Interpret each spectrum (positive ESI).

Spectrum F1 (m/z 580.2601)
m_z:233.1172 ab:1.000 ion:C14H17O3+, m_z:163.1118 ab:0.909 ion:C11H15O+, m_z:133.0496 ab:0.733 ion:C5H9O4+, m_z:69.0343 ab:0.690 ion:C4H5O+, m_z:115.0393 ab:0.655 ion:C5H7O3+, m_z:97.0289 ab:0.579 ion:C5H5O2+, m_z:87.0446 ab:0.431 ion:C4H7O2+, m_z:85.0291 ab:0.416 ion:C4H5O2+, m_z:145.1011 ab:0.396 ion:C11H13+, m_z:143.0703 ab:0.387 ion:C7H11O3+, m_z:173.0961 ab:0.325 ion:C12H13O+, m_z:251.1283 ab:0.292 ion:C14H19O4+, m_z:125.0600 ab:0.279 ion:C7H9O2+, m_z:191.1065 ab:0.268 ion:C12H15O2+
-> C25H42NO14+; most likely C25H38O14 as [M+NH4]+. No structure assigned. Estimated probability 0.98. Energy setting: 27.5.

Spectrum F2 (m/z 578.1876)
m_z:303.0653 ab:1.000 ion:C19H11O4+, m_z:363.0865 ab:0.925, m_z:349.0704 ab:0.229, m_z:321.0760 ab:0.189 ion:C19H13O5+, m_z:275.0703 ab:0.186 ion:C18H11O3+, m_z:261.0549 ab:0.151 ion:C17H9O3+, m_z:318.0518 ab:0.149, m_z:135.0441 ab:0.132 ion:C8H7O2+, m_z:333.0760 ab:0.132, m_z:290.0577 ab:0.130 ion:C18H10O4+•, m_z:331.0596 ab:0.127, m_z:348.0631 ab:0.124, m_z:259.0593 ab:0.121, m_z:305.0806 ab:0.118 ion:C19H13O4+
-> C27H32NO13+; most likely C27H28O13 as [M+NH4]+. No structure assigned. Estimated probability 0.97. Energy setting: 27.5.

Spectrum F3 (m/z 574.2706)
m_z:85.0290 ab:1.000 ion:C4H5O2+, m_z:145.0495 ab:0.587 ion:C6H9O4+, m_z:97.0289 ab:0.501 ion:C5H5O2+, m_z:73.0291 ab:0.356 ion:C3H5O2+, m_z:115.0392 ab:0.321 ion:C5H7O3+, m_z:127.0391 ab:0.318 ion:C6H7O3+, m_z:163.0601 ab:0.310 ion:C6H11O5+, m_z:69.0342 ab:0.275 ion:C4H5O+, m_z:57.0343 ab:0.174 ion:C3H5O+, m_z:295.1022 ab:0.132 ion:C11H19O9+, m_z:325.1125 ab:0.127 ion:C12H21O10+, m_z:61.0292 ab:0.119 ion:C2H5O2+, m_z:133.0496 ab:0.101 ion:C5H9O4+, m_z:109.0287 ab:0.081 ion:C6H5O2+
-> C23H44NO15+; most likely C23H40O15 as [M+NH4]+. No structure assigned. Estimated probability 0.99. Energy setting: 27.5.

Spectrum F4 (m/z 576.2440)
m_z:107.0495 ab:1.000 ion:C7H7O+, m_z:245.1173 ab:0.449 ion:C15H17O3+, m_z:283.1327 ab:0.227 ion:C18H19O3+, m_z:199.1117 ab:0.193 ion:C14H15O+, m_z:397.1271 ab:0.171, m_z:85.0290 ab:0.143 ion:C4H5O2+, m_z:227.1065 ab:0.108 ion:C15H15O2+, m_z:171.1169 ab:0.099 ion:C13H15+, m_z:149.0961 ab:0.097 ion:C10H13O+, m_z:143.0856 ab:0.070 ion:C11H11+, m_z:157.1011 ab:0.055 ion:C12H13+, m_z:105.0703 ab:0.052 ion:C8H9+, m_z:217.1222 ab:0.052 ion:C14H17O2+, m_z:69.0343 ab:0.048 ion:C4H5O+
-> C29H38NO11+; most likely C29H34O11 as [M+NH4]+. No structure assigned. Estimated probability 0.96. Energy setting: 27.5.

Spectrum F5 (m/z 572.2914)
m_z:97.0289 ab:1.000 ion:C5H5O2+, m_z:85.0290 ab:0.667 ion:C4H5O2+, m_z:73.0291 ab:0.631 ion:C3H5O2+, m_z:115.0392 ab:0.624 ion:C5H7O3+, m_z:69.0706 ab:0.527 ion:C5H9+, m_z:69.0342 ab:0.426 ion:C4H5O+, m_z:295.1024 ab:0.325 ion:C11H19O9+, m_z:111.1171 ab:0.318 ion:C8H15+, m_z:57.0343 ab:0.288 ion:C3H5O+, m_z:145.0496 ab:0.245 ion:C6H9O4+, m_z:127.0391 ab:0.193 ion:C6H7O3+, m_z:133.0496 ab:0.188 ion:C5H9O4+, m_z:163.0601 ab:0.170 ion:C6H11O5+, m_z:259.0809 ab:0.144 ion:C11H15O7+
-> C24H46NO14+; most likely C24H42O14 as [M+NH4]+. No structure assigned. Estimated probability 0.97. Energy setting: 27.5.

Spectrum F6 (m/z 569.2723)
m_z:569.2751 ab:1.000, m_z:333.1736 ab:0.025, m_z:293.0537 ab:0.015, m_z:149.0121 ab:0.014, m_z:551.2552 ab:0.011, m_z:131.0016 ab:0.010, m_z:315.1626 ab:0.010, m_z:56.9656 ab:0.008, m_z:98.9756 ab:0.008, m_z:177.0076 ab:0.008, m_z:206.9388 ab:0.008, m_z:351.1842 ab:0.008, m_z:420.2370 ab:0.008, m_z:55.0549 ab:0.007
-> Unassigned. Energy setting: 27.5.

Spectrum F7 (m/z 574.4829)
m_z:86.0970 ab:1.000 ion:C5H12N+, m_z:132.1020 ab:0.519 ion:C6H14NO2+, m_z:67.0550 ab:0.150 ion:C5H7+, m_z:95.0859 ab:0.132 ion:C7H11+, m_z:81.0705 ab:0.131 ion:C6H9+, m_z:93.0703 ab:0.101 ion:C7H9+, m_z:91.0548 ab:0.100 ion:C7H7+, m_z:79.0549 ab:0.098 ion:C6H7+, m_z:121.1016 ab:0.079 ion:C9H13+, m_z:105.0703 ab:0.071 ion:C8H9+, m_z:119.0855 ab:0.059 ion:C9H11+, m_z:135.1169 ab:0.057 ion:C10H15+, m_z:107.0859 ab:0.054 ion:C8H11+, m_z:55.0550 ab:0.051
-> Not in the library, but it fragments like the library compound (CCC(C)C(NC(=O)CCC(C)C1CCC2C3CCC4CC(O)CCC4(C)C3CCC12C)C(=O)O) offset by +84.0939 = +C6H12. Formula C36H63NO4, [M+H]+. Treat the relationship as a lead only. Energy setting: 27.5.

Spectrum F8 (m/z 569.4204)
m_z:105.0703 ab:1.000 ion:C8H9+, m_z:91.0548 ab:0.986 ion:C7H7+, m_z:81.0705 ab:0.863 ion:C6H9+, m_z:119.0858 ab:0.702 ion:C9H11+, m_z:79.0549 ab:0.700 ion:C6H7+, m_z:67.0551 ab:0.635 ion:C5H7+, m_z:259.2057 ab:0.607 ion:C18H27O+, m_z:93.0704 ab:0.588 ion:C7H9+, m_z:147.1168 ab:0.564 ion:C11H15+, m_z:275.2006 ab:0.559 ion:C18H27O2+, m_z:133.1012 ab:0.509 ion:C10H13+, m_z:95.0860 ab:0.456 ion:C7H11+, m_z:55.0551 ab:0.364 ion:C4H7+, m_z:131.0857 ab:0.353 ion:C10H11+
-> Composition C36H57O5+; not identified further. Estimated probability 0.93. Energy setting: 27.5.

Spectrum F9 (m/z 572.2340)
m_z:137.0597 ab:1.000 ion:C8H9O2+, m_z:345.1331 ab:0.323 ion:C19H21O6+, m_z:327.1223 ab:0.110, m_z:309.1118 ab:0.081 ion:C19H17O4+, m_z:85.0291 ab:0.053 ion:C4H5O2+, m_z:315.1224 ab:0.044 ion:C18H19O5+, m_z:122.0364 ab:0.043, m_z:191.0700 ab:0.043 ion:C11H11O3+, m_z:175.0756 ab:0.032, m_z:267.1015 ab:0.032, m_z:265.0869 ab:0.031, m_z:285.1122 ab:0.031, m_z:161.0598 ab:0.030, m_z:277.0854 ab:0.028
-> C26H38NO13+; most likely C26H34O13 as [M+NH4]+. No structure assigned. Estimated probability 0.99. Energy setting: 27.5.
Possible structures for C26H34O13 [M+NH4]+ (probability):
COc1cc(C2OCC(O)(Cc3ccc(OC4OC(CO)C(O)C(O)C4O)c(OC)c3)C2(O)CO)ccc1O, p=0.06
COc1cc(CC2(O)COC(c3ccc(OC4OC(CO)C(O)C(O)C4O)c(OC)c3)C2(O)CO)ccc1O, p=0.04
not listed, p=0.90

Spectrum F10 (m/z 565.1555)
m_z:295.0599 ab:1.000 ion:C17H11O5+, m_z:427.1025 ab:0.945 ion:C22H19O9+, m_z:379.0807 ab:0.876, m_z:409.0912 ab:0.841, m_z:325.0702 ab:0.764 ion:C18H13O6+, m_z:511.1235 ab:0.746 ion:C26H23O11+ loss of 3 H2O, m_z:307.0599 ab:0.661 ion:C18H11O5+, m_z:337.0702 ab:0.606 ion:C19H13O6+, m_z:349.0704 ab:0.575, m_z:391.0804 ab:0.535, m_z:321.0754 ab:0.526 ion:C19H13O5+, m_z:121.0285 ab:0.507 ion:C7H5O2+, m_z:481.1125 ab:0.427 ion:C25H21O10+ loss of CH8O4, m_z:529.1337 ab:0.404 ion:C26H25O12+ loss of 2 H2O
-> Isoschaftoside, C26H28O14, [M+H]+, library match (level 2). SMILES O=c1cc(-c2ccc(O)cc2)oc2c(C3OC(CO)C(O)C(O)C3O)c(O)c(C3OCC(O)C(O)C3O)c(O)c12 Could also be Schaftoside (O=c1cc(-c2ccc(O)cc2)oc2c(C3OCC(O)C(O)C3O)c(O)c(C3OC(CO)C(O)C(O)C3O)c(O)c12). Belongs to Phenylpropanoids and polyketides / Flavonoids. Energy setting: 27.5.

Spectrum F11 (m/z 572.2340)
m_z:137.0598 ab:1.000 ion:C8H9O2+, m_z:163.0755 ab:0.270 ion:C10H11O2+, m_z:345.1333 ab:0.228 ion:C19H21O6+, m_z:179.0704 ab:0.192 ion:C10H11O3+, m_z:327.1227 ab:0.126, m_z:131.0492 ab:0.112 ion:C9H7O+, m_z:205.0859 ab:0.112 ion:C12H13O3+, m_z:311.1276 ab:0.093 ion:C19H19O4+, m_z:175.0753 ab:0.074 ion:C11H11O2+, m_z:309.1123 ab:0.068 ion:C19H17O4+, m_z:235.0962 ab:0.063 ion:C13H15O4+, m_z:85.0289 ab:0.054 ion:C4H5O2+, m_z:191.0702 ab:0.044 ion:C11H11O3+, m_z:315.1223 ab:0.044 ion:C18H19O5+
-> C26H38NO13+; most likely C26H34O13 as [M+NH4]+. No structure assigned. Likely class: Lignan glycosides. Estimated probability 0.97. Energy setting: 27.5.

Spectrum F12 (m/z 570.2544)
m_z:135.0441 ab:1.000 ion:C8H7O2+, m_z:167.0703 ab:0.479 ion:C9H11O3+, m_z:355.1537 ab:0.351, m_z:373.1648 ab:0.204 ion:C21H25O6+, m_z:163.0753 ab:0.176 ion:C10H11O2+, m_z:131.0492 ab:0.144 ion:C9H7O+, m_z:161.0596 ab:0.133 ion:C10H9O2+, m_z:323.1280 ab:0.089, m_z:103.0548 ab:0.076 ion:C8H7+, m_z:149.0602 ab:0.070 ion:C9H9O2+, m_z:219.1016 ab:0.066 ion:C13H15O3+, m_z:107.0496 ab:0.051 ion:C7H7O+, m_z:133.0644 ab:0.048 ion:C9H9O+, m_z:201.0903 ab:0.047 ion:C13H13O2+
-> C27H40NO12+; most likely C27H36O12 as [M+NH4]+. No structure assigned. Likely class: Lignan glycosides. Estimated probability 1.00. Energy setting: 27.5.

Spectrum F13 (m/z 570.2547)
m_z:361.1644 ab:1.000 ion:C20H25O6+, m_z:219.1015 ab:0.702, m_z:189.0910 ab:0.393 ion:C12H13O2+, m_z:181.0859 ab:0.303 ion:C10H13O3+, m_z:167.0703 ab:0.258 ion:C9H11O3+, m_z:343.1541 ab:0.161 ion:C20H23O5+, m_z:174.0676 ab:0.125 ion:C11H10O2+•, m_z:317.1385 ab:0.107 ion:C18H21O5+, m_z:129.0700 ab:0.098 ion:C10H9+, m_z:157.0649 ab:0.090 ion:C11H9O+, m_z:161.0597 ab:0.087 ion:C10H9O2+, m_z:201.0908 ab:0.081, m_z:175.0754 ab:0.072 ion:C11H11O2+, m_z:107.0494 ab:0.070 ion:C7H7O+
-> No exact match. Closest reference: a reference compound, COc1ccc(C2Oc3c(OC)cc(CCCO)cc3C2COC2OC(CO)C(O)C(O)C2O)cc1OC ([M+NH4]+ 554.2596), shifted by +15.9949 (+O). That gives C27H36O12 ([M+NH4]+). The link is tentative. Energy setting: 27.5.

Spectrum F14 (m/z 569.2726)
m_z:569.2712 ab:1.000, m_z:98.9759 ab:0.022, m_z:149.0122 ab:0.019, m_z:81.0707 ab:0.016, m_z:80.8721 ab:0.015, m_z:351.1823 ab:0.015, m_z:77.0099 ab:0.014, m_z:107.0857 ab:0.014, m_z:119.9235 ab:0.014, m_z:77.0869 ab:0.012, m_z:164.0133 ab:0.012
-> No confident match or formula. Energy setting: 27.5.

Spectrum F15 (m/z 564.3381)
m_z:269.1747 ab:1.000 ion:C15H25O4+, m_z:349.2372 ab:0.832, m_z:81.0705 ab:0.771 ion:C6H9+, m_z:67.0551 ab:0.621 ion:C5H7+, m_z:93.0704 ab:0.536 ion:C7H9+, m_z:79.0549 ab:0.530 ion:C6H7+, m_z:255.1588 ab:0.516 ion:C14H23O4+, m_z:275.2006 ab:0.440 ion:C18H27O2+, m_z:91.0547 ab:0.414 ion:C7H7+, m_z:107.0859 ab:0.388 ion:C8H11+, m_z:95.0860 ab:0.339 ion:C7H11+, m_z:69.0706 ab:0.338 ion:C5H9+, m_z:105.0703 ab:0.338 ion:C8H9+, m_z:159.1168 ab:0.278 ion:C12H15+
-> C27H50NO11+; most likely C27H46O11 as [M+NH4]+. No structure assigned. Estimated probability 0.95. Energy setting: 27.5.

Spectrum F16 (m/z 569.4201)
m_z:275.2004 ab:1.000 ion:C18H27O2+, m_z:105.0702 ab:0.492 ion:C8H9+, m_z:91.0547 ab:0.474 ion:C7H7+, m_z:119.0857 ab:0.431 ion:C9H11+, m_z:81.0705 ab:0.411 ion:C6H9+, m_z:93.0704 ab:0.402 ion:C7H9+, m_z:67.0550 ab:0.391 ion:C5H7+, m_z:79.0549 ab:0.384 ion:C6H7+, m_z:133.1012 ab:0.380 ion:C10H13+, m_z:145.1012 ab:0.310 ion:C11H13+, m_z:55.0551 ab:0.309 ion:C4H7+, m_z:147.1168 ab:0.295 ion:C11H15+, m_z:95.0860 ab:0.281 ion:C7H11+, m_z:107.0859 ab:0.281 ion:C8H11+
-> Composition C36H57O5+; not identified further. Estimated probability 0.93. Energy setting: 27.5.

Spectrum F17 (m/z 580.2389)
m_z:291.1014 ab:1.000 ion:C19H15O3+, m_z:161.0597 ab:0.972 ion:C10H9O2+, m_z:323.1277 ab:0.934 ion:C20H19O4+, m_z:341.1383 ab:0.733 ion:C20H21O5+, m_z:114.1280 ab:0.532, m_z:309.1120 ab:0.522 ion:C19H17O4+, m_z:137.0597 ab:0.509 ion:C8H9O2+, m_z:231.0803 ab:0.340 ion:C17H11O+, m_z:259.0753 ab:0.310 ion:C18H11O2+, m_z:260.0827 ab:0.203 ion:C18H12O2+•, m_z:263.1064 ab:0.192 ion:C18H15O2+, m_z:203.0849 ab:0.176 ion:C16H11+, m_z:248.0831 ab:0.167 ion:C17H12O2+•, m_z:105.0702 ab:0.156 ion:C8H9+
-> Composition C28H38NO12+; not identified further. Estimated probability 1.00. Energy setting: 27.5.

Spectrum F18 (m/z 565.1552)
m_z:379.0808 ab:1.000, m_z:295.0600 ab:0.989 ion:C17H11O5+, m_z:325.0707 ab:0.954 ion:C18H13O6+, m_z:337.0704 ab:0.713 ion:C19H13O6+, m_z:307.0600 ab:0.691 ion:C18H11O5+, m_z:397.0914 ab:0.585 ion:C21H17O8+, m_z:529.1334 ab:0.543 ion:C26H25O12+ loss of 2 H2O, m_z:457.1131 ab:0.458 ion:C23H21O10+, m_z:469.1130 ab:0.444 ion:C24H21O10+ loss of C2H8O4, m_z:349.0703 ab:0.442, m_z:121.0286 ab:0.426 ion:C7H5O2+, m_z:511.1222 ab:0.418, m_z:321.0754 ab:0.396 ion:C19H13O5+, m_z:409.0913 ab:0.384
-> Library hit: Isoschaftoside; C26H28O14; [M+H]+; O=c1cc(-c2ccc(O)cc2)oc2c(C3OC(CO)C(O)C(O)C3O)c(O)c(C3OCC(O)C(O)C3O)c(O)c12. Ambiguous: Schaftoside (O=c1cc(-c2ccc(O)cc2)oc2c(C3OCC(O)C(O)C3O)c(O)c(C3OC(CO)C(O)C(O)C3O)c(O)c12) fits too. Compound class: Phenylpropanoids and polyketides > Flavonoids. Energy setting: 27.5.

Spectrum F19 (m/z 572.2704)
m_z:137.0597 ab:1.000 ion:C8H9O2+, m_z:167.0703 ab:0.599 ion:C9H11O3+, m_z:357.1694 ab:0.384, m_z:163.0754 ab:0.352 ion:C10H11O2+, m_z:375.1800 ab:0.305 ion:C21H27O6+, m_z:131.0492 ab:0.147 ion:C9H7O+, m_z:325.1436 ab:0.145, m_z:151.0754 ab:0.083 ion:C9H11O2+, m_z:103.0547 ab:0.070 ion:C8H7+, m_z:175.0755 ab:0.058 ion:C11H11O2+, m_z:203.1065 ab:0.053 ion:C13H15O2+, m_z:135.0804 ab:0.051 ion:C9H11O+, m_z:122.0364 ab:0.050, m_z:107.0495 ab:0.049 ion:C7H7O+
-> C27H42NO12+; most likely C27H38O12 as [M+NH4]+. No structure assigned. Likely class: Lignan glycosides. Estimated probability 0.99. Energy setting: 27.5.
Possible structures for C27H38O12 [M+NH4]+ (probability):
COc1cc(CC(COC2OC(CO)C(O)C(O)C2O)C(CO)Cc2cc(OC)c(O)c(OC)c2)ccc1O (in silico), p=0.11
COc1cc(CC(CO)C(COC2OC(CO)C(O)C(O)C2O)Cc2cc(OC)c(O)c(OC)c2)ccc1O (in silico), p=0.06
not listed, p=0.83

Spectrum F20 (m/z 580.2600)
m_z:233.1172 ab:1.000 ion:C14H17O3+, m_z:269.1383 ab:0.911 ion:C14H21O5+, m_z:251.1277 ab:0.814 ion:C14H19O4+, m_z:215.1066 ab:0.654 ion:C14H15O2+, m_z:205.1224 ab:0.607 ion:C13H17O2+, m_z:145.1012 ab:0.605 ion:C11H13+, m_z:163.1118 ab:0.605 ion:C11H15O+, m_z:69.0343 ab:0.547 ion:C4H5O+, m_z:115.0394 ab:0.484 ion:C5H7O3+, m_z:97.0289 ab:0.472 ion:C5H5O2+, m_z:187.1117 ab:0.447 ion:C13H15O+, m_z:125.0599 ab:0.444 ion:C7H9O2+, m_z:133.0497 ab:0.442 ion:C5H9O4+, m_z:85.0291 ab:0.423 ion:C4H5O2+
-> C25H42NO14+; most likely C25H38O14 as [M+NH4]+. No structure assigned. Estimated probability 0.99. Energy setting: 27.5.

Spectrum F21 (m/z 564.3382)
m_z:269.1746 ab:1.000 ion:C15H25O4+, m_z:81.0705 ab:0.717 ion:C6H9+, m_z:67.0550 ab:0.647 ion:C5H7+, m_z:93.0704 ab:0.572 ion:C7H9+, m_z:349.2374 ab:0.534, m_z:255.1594 ab:0.475 ion:C14H23O4+, m_z:79.0549 ab:0.373 ion:C6H7+, m_z:107.0859 ab:0.347 ion:C8H11+, m_z:275.2009 ab:0.319 ion:C18H27O2+, m_z:91.0548 ab:0.306 ion:C7H7+, m_z:105.0704 ab:0.261 ion:C8H9+, m_z:69.0706 ab:0.239 ion:C5H9+, m_z:95.0862 ab:0.232 ion:C7H11+, m_z:135.1171 ab:0.227 ion:C10H15+
-> C27H50NO11+; most likely C27H46O11 as [M+NH4]+. No structure assigned. Estimated probability 0.95. Energy setting: 27.5.

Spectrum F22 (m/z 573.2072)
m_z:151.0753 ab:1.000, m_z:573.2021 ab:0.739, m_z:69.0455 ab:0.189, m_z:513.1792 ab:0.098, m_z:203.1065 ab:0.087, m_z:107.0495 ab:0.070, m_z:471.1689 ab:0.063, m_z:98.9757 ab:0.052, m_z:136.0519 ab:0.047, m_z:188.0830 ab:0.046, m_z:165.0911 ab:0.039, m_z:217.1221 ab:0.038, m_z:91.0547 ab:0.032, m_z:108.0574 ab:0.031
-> Not annotated. Energy setting: 27.5.

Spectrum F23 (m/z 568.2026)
m_z:135.0441 ab:1.000 ion:C8H7O2+, m_z:325.1068 ab:0.287 ion:C19H17O5+, m_z:353.1016 ab:0.153, m_z:231.0651 ab:0.100 ion:C13H11O4+, m_z:307.0965 ab:0.096 ion:C19H15O4+, m_z:173.0599 ab:0.057 ion:C11H9O2+, m_z:129.0700 ab:0.055 ion:C10H9+, m_z:277.0861 ab:0.051 ion:C18H13O3+, m_z:157.0649 ab:0.046 ion:C11H9O+, m_z:187.0752 ab:0.046 ion:C12H11O2+, m_z:371.1114 ab:0.040, m_z:249.0915 ab:0.038, m_z:147.0441 ab:0.036, m_z:219.0803 ab:0.030
-> C26H34NO13+; most likely C26H30O13 as [M+NH4]+. No structure assigned. Likely class: Lignan glycosides. Estimated probability 0.99. Energy setting: 27.5.

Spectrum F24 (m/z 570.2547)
m_z:167.0703 ab:1.000 ion:C9H11O3+, m_z:361.1645 ab:0.983 ion:C20H25O6+, m_z:189.0909 ab:0.346 ion:C12H13O2+, m_z:137.0597 ab:0.340 ion:C8H9O2+, m_z:181.0860 ab:0.284 ion:C10H13O3+, m_z:114.1280 ab:0.213, m_z:219.1013 ab:0.164 ion:C13H15O3+, m_z:163.0755 ab:0.148 ion:C10H11O2+, m_z:187.0754 ab:0.122 ion:C12H11O2+, m_z:70.0659 ab:0.118, m_z:355.1531 ab:0.113, m_z:343.1549 ab:0.111 ion:C20H23O5+, m_z:107.0496 ab:0.100 ion:C7H7O+, m_z:131.0855 ab:0.097 ion:C10H11+
-> Composition C27H40NO12+; not identified further. Likely class: 2-arylbenzofuran flavonoids. Estimated probability 1.00. Energy setting: 27.5.

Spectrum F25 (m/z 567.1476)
m_z:567.1470 ab:1.000 ion:C27H28NaO12+ (precursor), m_z:405.0943 ab:0.168 ion:C21H18NaO7+, m_z:151.0750 ab:0.013 ion:C9H11O2+, m_z:406.0987 ab:0.007, m_z:62.0608 ab:0.006, m_z:552.1254 ab:0.006, m_z:390.0705 ab:0.005
-> Composition C27H28NaO12+; not identified further. Estimated probability 0.94. Energy setting: 27.5.

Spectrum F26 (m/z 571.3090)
m_z:571.3090 ab:1.000 ion:C27H48NaO11+ (precursor), m_z:457.2048 ab:0.039 ion:C20H34NaO10+, m_z:409.2559 ab:0.025 ion:C21H38NaO6+, m_z:471.2195 ab:0.020 ion:C21H36NaO10+, m_z:331.1004 ab:0.007 ion:C12H20NaO9+, m_z:97.0291 ab:0.006 ion:C5H5O2+, m_z:431.1873 ab:0.005
-> C27H48NaO11+; most likely C27H48O11 as [M+Na]+. No structure assigned. Estimated probability 0.93. Energy setting: 27.5.

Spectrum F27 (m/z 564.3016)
m_z:133.0495 ab:1.000 ion:C5H9O4+, m_z:115.0392 ab:0.982 ion:C5H7O3+, m_z:69.0342 ab:0.943 ion:C4H5O+, m_z:189.1636 ab:0.860 ion:C14H21+, m_z:81.0705 ab:0.814 ion:C6H9+, m_z:235.1691 ab:0.760 ion:C15H23O2+, m_z:97.0288 ab:0.745 ion:C5H5O2+, m_z:87.0446 ab:0.698 ion:C4H7O2+, m_z:85.0290 ab:0.656 ion:C4H5O2+, m_z:119.0857 ab:0.432 ion:C9H11+, m_z:95.0861 ab:0.404 ion:C7H11+, m_z:161.1324 ab:0.386 ion:C12H17+, m_z:105.0702 ab:0.331 ion:C8H9+, m_z:93.0704 ab:0.317 ion:C7H9+
-> C26H46NO12+; most likely C26H42O12 as [M+NH4]+. No structure assigned. Estimated probability 0.98. Energy setting: 27.5.

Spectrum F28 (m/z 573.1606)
m_z:129.0700 ab:1.000 ion:C10H9+, m_z:201.0546 ab:0.807 ion:C12H9O3+, m_z:247.0600 ab:0.708 ion:C13H11O5+, m_z:117.0702 ab:0.536 ion:C9H9+, m_z:231.0652 ab:0.467 ion:C13H11O4+, m_z:157.0648 ab:0.405 ion:C11H9O+, m_z:171.0438 ab:0.289 ion:C11H7O2+, m_z:173.0597 ab:0.262 ion:C11H9O2+, m_z:115.0545 ab:0.258 ion:C9H7+, m_z:229.0494 ab:0.252 ion:C13H9O4+, m_z:143.0492 ab:0.231 ion:C10H7O+, m_z:145.0648 ab:0.229 ion:C10H9O+, m_z:199.0388 ab:0.212 ion:C12H7O3+, m_z:81.0341 ab:0.200 ion:C5H5O+
-> Composition C28H29O13+; not identified further. Estimated probability 0.90. Energy setting: 27.5.

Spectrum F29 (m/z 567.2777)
m_z:567.2770 ab:1.000 ion:C27H44NaO11+ (precursor), m_z:405.2258 ab:0.018 ion:C21H34NaO6+, m_z:259.0797 ab:0.017 ion:C9H16NaO7+, m_z:185.0434 ab:0.009, m_z:387.1626 ab:0.009 ion:C16H28NaO9+, m_z:203.0531 ab:0.008 ion:C6H12NaO6+, m_z:352.2573 ab:0.007, m_z:229.1447 ab:0.006 ion:C12H21O4+, m_z:331.1001 ab:0.006 ion:C12H20NaO9+, m_z:52.9548 ab:0.005, m_z:67.0709 ab:0.005, m_z:119.0855 ab:0.005 ion:C9H11+, m_z:251.0742 ab:0.005 ion:C7H16NaO8+, m_z:305.1378 ab:0.005 ion:C17H21O5+
-> C27H44NaO11+; most likely C27H44O11 as [M+Na]+. No structure assigned. Estimated probability 0.99. Energy setting: 27.5.

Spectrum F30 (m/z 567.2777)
m_z:567.2770 ab:1.000 ion:C27H44NaO11+ (precursor), m_z:405.2258 ab:0.018 ion:C21H34NaO6+, m_z:259.0797 ab:0.017 ion:C9H16NaO7+, m_z:185.0434 ab:0.009, m_z:387.1626 ab:0.009 ion:C16H28NaO9+, m_z:203.0531 ab:0.008 ion:C6H12NaO6+, m_z:352.2573 ab:0.007, m_z:229.1447 ab:0.006 ion:C12H21O4+, m_z:331.1001 ab:0.006 ion:C12H20NaO9+, m_z:52.9548 ab:0.005, m_z:67.0709 ab:0.005, m_z:119.0855 ab:0.005 ion:C9H11+, m_z:251.0742 ab:0.005 ion:C7H16NaO8+, m_z:305.1378 ab:0.005 ion:C17H21O5+
-> C27H44NaO11+; most likely C27H44O11 as [M+Na]+. No structure assigned. Estimated probability 0.99. Energy setting: 27.5.

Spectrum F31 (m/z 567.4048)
m_z:567.4064 ab:1.000 ion:C36H55O5+ (precursor), m_z:81.0706 ab:0.645 ion:C6H9+, m_z:291.1956 ab:0.535 ion:C18H27O3+, m_z:79.0550 ab:0.394 ion:C6H7+, m_z:55.0552 ab:0.350 ion:C4H7+, m_z:67.0551 ab:0.340 ion:C5H7+, m_z:93.0704 ab:0.328 ion:C7H9+, m_z:119.0859 ab:0.316 ion:C9H11+, m_z:91.0549 ab:0.285 ion:C7H7+, m_z:145.1013 ab:0.269 ion:C11H13+, m_z:131.0856 ab:0.265 ion:C10H11+, m_z:549.3942 ab:0.265 ion:C36H53O4+ loss of H2O, m_z:95.0862 ab:0.254 ion:C7H11+, m_z:105.0702 ab:0.248 ion:C8H9+
-> Composition C36H55O5+; not identified further. Estimated probability 0.97. Energy setting: 27.5.

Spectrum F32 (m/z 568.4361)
m_z:86.0970 ab:1.000 ion:C5H12N+, m_z:132.1020 ab:0.318 ion:C6H14NO2+, m_z:91.0548 ab:0.193 ion:C7H7+, m_z:79.0549 ab:0.161 ion:C6H7+, m_z:67.0550 ab:0.143 ion:C5H7+, m_z:93.0704 ab:0.141 ion:C7H9+, m_z:105.0702 ab:0.132 ion:C8H9+, m_z:81.0705 ab:0.123 ion:C6H9+, m_z:119.0857 ab:0.098 ion:C9H11+, m_z:131.0856 ab:0.087 ion:C10H11+, m_z:203.1794 ab:0.080 ion:C15H23+, m_z:133.1013 ab:0.078 ion:C10H13+, m_z:117.0701 ab:0.071 ion:C9H9+, m_z:95.0860 ab:0.068 ion:C7H11+
-> Composition C36H58NO4+; not identified further. Estimated probability 0.98. Energy setting: 27.5.

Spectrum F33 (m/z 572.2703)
m_z:137.0597 ab:1.000 ion:C8H9O2+, m_z:167.0703 ab:0.598 ion:C9H11O3+, m_z:163.0753 ab:0.369 ion:C10H11O2+, m_z:357.1694 ab:0.306, m_z:375.1799 ab:0.274 ion:C21H27O6+, m_z:131.0492 ab:0.144 ion:C9H7O+, m_z:325.1428 ab:0.107, m_z:151.0753 ab:0.100 ion:C9H11O2+, m_z:103.0547 ab:0.081 ion:C8H7+, m_z:175.0753 ab:0.067 ion:C11H11O2+, m_z:85.0290 ab:0.062 ion:C4H5O2+, m_z:203.1065 ab:0.062 ion:C13H15O2+, m_z:122.0364 ab:0.057, m_z:107.0495 ab:0.051 ion:C7H7O+
-> C27H42NO12+; most likely C27H38O12 as [M+NH4]+. No structure assigned. Likely class: Lignan glycosides. Estimated probability 0.98. Energy setting: 27.5.
Possible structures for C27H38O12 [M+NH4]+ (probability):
COc1cc(CC(COC2OC(CO)C(O)C(O)C2O)C(CO)Cc2cc(OC)c(O)c(OC)c2)ccc1O (in silico), p=0.11
COc1cc(CC(CO)C(COC2OC(CO)C(O)C(O)C2O)Cc2cc(OC)c(O)c(OC)c2)ccc1O (in silico), p=0.06
not listed, p=0.83

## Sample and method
Organism listed for the study: Rostellularia procumbens
Mass spectrometer: Q Exactive
Title: Reference metabolome of Rostellularia procumbens, several tissues, redundant spectra removed
